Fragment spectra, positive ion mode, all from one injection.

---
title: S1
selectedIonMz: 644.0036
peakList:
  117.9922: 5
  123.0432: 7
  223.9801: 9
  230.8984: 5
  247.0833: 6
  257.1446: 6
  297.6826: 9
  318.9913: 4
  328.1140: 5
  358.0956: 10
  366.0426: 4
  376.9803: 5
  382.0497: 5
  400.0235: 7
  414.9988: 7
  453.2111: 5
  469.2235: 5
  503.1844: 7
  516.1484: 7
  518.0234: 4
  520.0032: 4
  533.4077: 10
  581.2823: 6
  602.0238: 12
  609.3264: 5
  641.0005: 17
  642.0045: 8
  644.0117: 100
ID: Not annotated. Elutes at 117 s.

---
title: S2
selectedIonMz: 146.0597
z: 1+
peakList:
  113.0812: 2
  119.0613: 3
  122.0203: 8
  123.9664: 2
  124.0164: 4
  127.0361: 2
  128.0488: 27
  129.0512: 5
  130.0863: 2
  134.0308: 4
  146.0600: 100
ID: Composition C9H8NO+; not identified further. Possibly formed in the source. Estimated probability 1.00. Elutes at 130 s.
Peak formulas, by exact mass: m/z 146.0600 C9H8NO+ precursor | m/z 128.0488 C9H6N+ loss of H2O

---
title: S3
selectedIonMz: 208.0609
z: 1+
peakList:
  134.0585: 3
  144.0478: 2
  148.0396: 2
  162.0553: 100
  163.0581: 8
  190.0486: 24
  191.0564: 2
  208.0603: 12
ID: Likely formula C10H9NO4 ([M+H]+, ion C10H10NO4+). Estimated probability 0.98. Elutes at 92 s.
Peak formulas, by exact mass: m/z 208.0603 C10H10NO4+ precursor | m/z 190.0486 C10H8NO3+ loss of H2O | m/z 162.0553 C9H8NO2+ loss of CH2O2
Candidates for C10H9NO4 [M+H]+, with the chance of each: 8% 2-(6-hydroxy-2-oxo-1,3-dihydroindol-3-yl)acetic acid, O=C(O)CC1C(=O)Nc2cc(O)ccc21 | 7% 2-(7-hydroxy-2-oxo-1,3-dihydroindol-3-yl)acetic acid, O=C(O)CC1C(=O)Nc2c(O)cccc21 | 5% 2-(5-hydroxy-2-oxo-1,3-dihydroindol-3-yl)acetic acid, O=C(O)CC1C(=O)Nc2ccc(O)cc21 (in silico) | 80% something else

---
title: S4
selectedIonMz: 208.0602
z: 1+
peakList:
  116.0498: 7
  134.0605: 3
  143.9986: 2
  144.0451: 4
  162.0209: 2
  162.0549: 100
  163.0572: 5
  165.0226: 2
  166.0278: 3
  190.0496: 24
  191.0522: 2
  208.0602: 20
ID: Likely formula C10H9NO4 ([M+H]+, ion C10H10NO4+). Estimated probability 0.96. Elutes at 91 s.
Peak formulas, by exact mass: m/z 208.0602 C10H10NO4+ precursor | m/z 190.0496 C10H8NO3+ loss of H2O | m/z 162.0549 C9H8NO2+ loss of CH2O2 | m/z 144.0451 C9H6NO+ loss of CH2O2 + H2O | m/z 116.0498 C8H6N+ loss of C2H4O4
Candidates for C10H9NO4 [M+H]+, with the chance of each: 8% 2-(6-hydroxy-2-oxo-1,3-dihydroindol-3-yl)acetic acid, O=C(O)CC1C(=O)Nc2cc(O)ccc21 | 7% 2-(7-hydroxy-2-oxo-1,3-dihydroindol-3-yl)acetic acid, O=C(O)CC1C(=O)Nc2c(O)cccc21 | 5% 2-(5-hydroxy-2-oxo-1,3-dihydroindol-3-yl)acetic acid, O=C(O)CC1C(=O)Nc2ccc(O)cc21 (in silico) | 80% something else

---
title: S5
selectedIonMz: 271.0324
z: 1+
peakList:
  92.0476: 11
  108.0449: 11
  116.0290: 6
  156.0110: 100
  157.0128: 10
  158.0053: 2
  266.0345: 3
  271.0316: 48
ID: [M+H]+, C9H10N4O2S2, Nc1ccc(S(=O)(=O)Nc2nnc(C)s2)cc1, sulfamethizole [level 2] A positional isomer or stereoisomer could give the same spectrum. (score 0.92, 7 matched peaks). Elutes at 132 s.
Peak formulas, by exact mass: m/z 271.0316 C9H11N4O2S2+ precursor | m/z 156.0110 C6H6NO2S+ (*S(=O)(=O)c1ccc(N)cc1) | m/z 108.0449 C6H6NO+

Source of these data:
Organism: Homo sapiens
Mass spectrometer: impact
Clinical group: healthy
Time: day 2
Method: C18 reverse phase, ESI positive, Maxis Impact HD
Extract: ethanol-water (9:1)
Material: feces
Study: Malawi Legume Study
Repository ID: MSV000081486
